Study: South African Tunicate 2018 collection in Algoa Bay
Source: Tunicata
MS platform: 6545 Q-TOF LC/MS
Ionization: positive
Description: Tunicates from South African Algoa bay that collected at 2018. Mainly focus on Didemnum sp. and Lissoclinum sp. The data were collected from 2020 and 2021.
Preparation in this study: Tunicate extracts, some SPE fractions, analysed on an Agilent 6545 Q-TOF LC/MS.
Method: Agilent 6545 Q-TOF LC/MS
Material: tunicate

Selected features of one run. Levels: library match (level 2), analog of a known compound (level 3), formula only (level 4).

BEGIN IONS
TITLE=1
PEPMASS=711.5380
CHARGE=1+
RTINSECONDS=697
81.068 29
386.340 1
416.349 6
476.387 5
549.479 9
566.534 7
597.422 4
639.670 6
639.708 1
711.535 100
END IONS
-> No confident match or formula.

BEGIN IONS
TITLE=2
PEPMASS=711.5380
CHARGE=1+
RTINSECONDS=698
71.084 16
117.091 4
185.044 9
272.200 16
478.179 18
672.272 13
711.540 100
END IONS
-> No annotation.

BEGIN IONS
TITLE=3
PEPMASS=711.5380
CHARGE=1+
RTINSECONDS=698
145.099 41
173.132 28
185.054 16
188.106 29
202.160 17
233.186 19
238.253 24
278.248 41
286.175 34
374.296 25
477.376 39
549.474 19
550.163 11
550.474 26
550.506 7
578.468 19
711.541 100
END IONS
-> Unassigned.

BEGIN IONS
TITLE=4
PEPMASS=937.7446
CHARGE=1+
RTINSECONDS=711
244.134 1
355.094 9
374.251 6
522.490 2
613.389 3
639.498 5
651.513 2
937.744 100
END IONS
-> No confident match or formula.

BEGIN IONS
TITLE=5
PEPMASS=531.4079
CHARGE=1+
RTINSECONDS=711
57.070 49 C4H9+
71.085 57 C5H11+
73.029 29 C3H5O2+
83.086 47 C6H11+
99.116 18 C7H15+
105.000 100 C3H5O2S+
105.036 4
127.147 23
143.016 19 C6H7O2S+
200.155 10
274.189 49
345.207 39
347.203 31
465.403 25
END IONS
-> Ion formula C30H59O5S+; adduct and structure open. (p = 0.90).
Ranked candidates for C30H58O5S [M+H]+: Didodecyl 3,3'-sulphinylbispropionate, CCCCCCCCCCCCOC(=O)CC[S+]([O-])CCC(=O)OCCCCCCCCCCCC (0.46); CCCCCCCCCCCCOC(=O)CCSCCC(=O)OCCCCCCC(O)CCCCC (0.04); other (0.50)

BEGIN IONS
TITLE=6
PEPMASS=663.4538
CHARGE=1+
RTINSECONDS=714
57.070 97 C4H9+
105.070 8 C8H9+
109.102 8 C8H13+
134.098 6
137.131 11
153.154 4
215.025 14
229.098 9 C11H18O3P+
251.048 16
327.076 100 C18H16O4P+
328.082 26
329.081 17
383.140 95 C22H24O4P+
383.720 3
384.143 15
439.200 34
440.205 16
495.269 11
END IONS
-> Ion C42H64O4P+, likely [M+H]+ of C42H63O4P; structure open. Likely class: Organic phosphoric acids and derivatives. (p = 0.94).
Ranked candidates for C42H63O4P [M+H]+: Tris(2,4-di-tert-butylphenyl)phosphate, CC(C)(C)c1ccc(OP(=O)(Oc2ccc(C(C)(C)C)cc2C(C)(C)C)Oc2ccc(C(C)(C)C)cc2C(C)(C)C)c(C(C)(C)C)c1 (0.46); tris[2-(2,4,4-trimethylpentan-2-yl)phenyl] phosphate, CC(C)(C)CC(C)(C)c1ccccc1OP(=O)(Oc1ccccc1C(C)(C)CC(C)(C)C)Oc1ccccc1C(C)(C)CC(C)(C)C (0.05); other (0.49)

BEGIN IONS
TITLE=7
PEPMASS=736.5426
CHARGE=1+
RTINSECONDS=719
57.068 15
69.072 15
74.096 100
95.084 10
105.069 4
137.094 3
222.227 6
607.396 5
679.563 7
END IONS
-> Unknown.

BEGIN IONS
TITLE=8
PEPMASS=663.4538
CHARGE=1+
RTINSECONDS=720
57.070 100 C4H9+
77.038 6 C6H5+
147.116 3
251.046 6 C12H12O4P+
307.108 4 C16H20O4P+
327.078 75 C18H16O4P+
328.084 11
383.140 56 C22H24O4P+
384.142 13
439.203 18 C26H32O4P+
440.211 6
496.264 3
END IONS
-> Ion C42H64O4P+, likely [M+H]+ of C42H63O4P; structure open. (p = 0.96).
Ranked candidates for C42H63O4P [M+H]+: Tris(2,4-di-tert-butylphenyl)phosphate, CC(C)(C)c1ccc(OP(=O)(Oc2ccc(C(C)(C)C)cc2C(C)(C)C)Oc2ccc(C(C)(C)C)cc2C(C)(C)C)c(C(C)(C)C)c1 (0.47); tris[2-(2,4,4-trimethylpentan-2-yl)phenyl] phosphate, CC(C)(C)CC(C)(C)c1ccccc1OP(=O)(Oc1ccccc1C(C)(C)CC(C)(C)C)Oc1ccccc1C(C)(C)CC(C)(C)C (0.05); other (0.48)

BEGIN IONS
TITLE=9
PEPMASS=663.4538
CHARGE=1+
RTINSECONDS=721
305.265 2
439.207 4
459.357 3
495.268 14 C30H40O4P+
495.477 2
496.267 10
551.327 65 C34H48O4P+
552.332 24
553.332 7
607.390 100 C38H56O4P+ (C4H8 lost)
608.398 29 C38H57O4P+•
609.393 7
663.453 63 C42H64O4P+ (precursor)
END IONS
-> Tris(2,4-di-tert-butylphenyl)phosphate, C42H63O4P, [M+H]+, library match (level 2). SMILES CC(C)(C)c1cc(C(C)(C)C)ccc1OP(=O)(Oc1ccc(C(C)(C)C)cc1C(C)(C)C)Oc1ccc(C(C)(C)C)cc1C(C)(C)C

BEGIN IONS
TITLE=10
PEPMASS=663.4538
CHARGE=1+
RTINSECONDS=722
57.070 100 C4H9+
69.069 7 C5H9+
71.086 13 C5H11+
81.069 6 C6H9+
147.116 9
236.236 4
251.048 9 C12H12O4P+
307.107 4
327.077 71 C18H16O4P+
328.086 8
329.082 5
383.141 30 C22H24O4P+
384.143 38
439.199 15
440.201 17
495.264 10 C30H40O4P+
END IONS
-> Ion C42H64O4P+, likely [M+H]+ of C42H63O4P; structure open. Likely class: Organic phosphoric acids and derivatives. (p = 0.95).
Ranked candidates for C42H63O4P [M+H]+: Tris(2,4-di-tert-butylphenyl)phosphate, CC(C)(C)c1ccc(OP(=O)(Oc2ccc(C(C)(C)C)cc2C(C)(C)C)Oc2ccc(C(C)(C)C)cc2C(C)(C)C)c(C(C)(C)C)c1 (0.27); tris[2-(2,4,4-trimethylpentan-2-yl)phenyl] phosphate, CC(C)(C)CC(C)(C)c1ccccc1OP(=O)(Oc1ccccc1C(C)(C)CC(C)(C)C)Oc1ccccc1C(C)(C)CC(C)(C)C (0.05); tris[4-(2,4,4-trimethylpentan-2-yl)phenyl] phosphate, CC(C)(C)CC(C)(C)c1ccc(OP(=O)(Oc2ccc(C(C)(C)CC(C)(C)C)cc2)Oc2ccc(C(C)(C)CC(C)(C)C)cc2)cc1 (0.03); other (0.65)

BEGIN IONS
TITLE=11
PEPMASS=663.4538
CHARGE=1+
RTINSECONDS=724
57.070 36 C4H9+
58.075 36
67.055 38 C5H7+
81.070 6 C6H9+
83.083 13
85.101 27 C6H13+
147.114 20
251.048 10
327.076 95 C18H16O4P+
327.273 9
328.080 25
383.141 100 C22H24O4P+
384.142 16
439.204 60 C26H32O4P+
440.204 24
441.203 22
441.237 15
END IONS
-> Ion C42H64O4P+, likely [M+H]+ of C42H63O4P; structure open. (p = 0.92).
Ranked candidates for C42H63O4P [M+H]+: Tris(2,4-di-tert-butylphenyl)phosphate, CC(C)(C)c1ccc(OP(=O)(Oc2ccc(C(C)(C)C)cc2C(C)(C)C)Oc2ccc(C(C)(C)C)cc2C(C)(C)C)c(C(C)(C)C)c1 (0.45); tris[2-(2,4,4-trimethylpentan-2-yl)phenyl] phosphate, CC(C)(C)CC(C)(C)c1ccccc1OP(=O)(Oc1ccccc1C(C)(C)CC(C)(C)C)Oc1ccccc1C(C)(C)CC(C)(C)C (0.05); other (0.50)

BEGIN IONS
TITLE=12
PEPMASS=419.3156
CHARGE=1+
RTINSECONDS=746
57.069 84 C4H9+
58.073 37
71.085 100 C5H11+
72.086 10
93.033 14 C6H5O+
121.027 8
149.023 75 C8H5O3+
149.054 2
150.028 21
302.188 3
END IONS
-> C26H42O4, seen as [M+H]+. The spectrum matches Diisononyl phthalate, CC(C)CCCCCCOC(=O)c1ccccc1C(=O)OCCCCCCC(C)C (MSI level 2). A positional isomer or stereoisomer could give the same spectrum.
